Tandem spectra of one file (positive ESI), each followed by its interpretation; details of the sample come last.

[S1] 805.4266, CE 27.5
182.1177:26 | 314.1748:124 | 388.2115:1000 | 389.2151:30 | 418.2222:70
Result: No annotation.

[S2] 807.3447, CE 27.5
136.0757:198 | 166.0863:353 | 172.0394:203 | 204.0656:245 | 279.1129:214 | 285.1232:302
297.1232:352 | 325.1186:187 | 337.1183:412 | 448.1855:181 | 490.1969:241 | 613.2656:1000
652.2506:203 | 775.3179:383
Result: Likely formula C41H50N4O13 ([M+H]+, ion C41H51N4O13+). Likely class: Tetrapyrroles and derivatives.
Structure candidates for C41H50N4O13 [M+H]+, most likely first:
47% C=CC1=C(C)C(Cc2[nH]c(C3c4[nH]c(Cc5[nH]c(C=O)c(C)c5CCOC5OC(CO)C(O)C(O)C5O)c(C)c4C(=O)C3C(=O)OC)c(CCC(=O)O)c2C)NC1=O
53% none of these
Peaks:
136.0757 C8H10NO+
166.0863 C9H12NO2+
172.0394 C10H6NO2+
204.0656 C11H10NO3+
279.1129 C17H15N2O2+
285.1232 C16H17N2O3+
297.1232 C17H17N2O3+
325.1186 C18H17N2O4+
337.1183 C19H17N2O4+
448.1855 C25H26N3O5+
490.1969 C27H28N3O6+
652.2506 C33H38N3O11+ (loss of C8H13NO2)
775.3179 C40H47N4O12+ (loss of CH4O)

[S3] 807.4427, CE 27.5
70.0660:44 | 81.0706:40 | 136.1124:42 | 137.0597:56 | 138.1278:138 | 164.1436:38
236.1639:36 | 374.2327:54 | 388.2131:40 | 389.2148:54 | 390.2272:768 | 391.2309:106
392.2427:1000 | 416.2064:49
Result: Unassigned.

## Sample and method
Species named by the depositors: Stemona japonica
MS platform: Q Exactive
Dataset: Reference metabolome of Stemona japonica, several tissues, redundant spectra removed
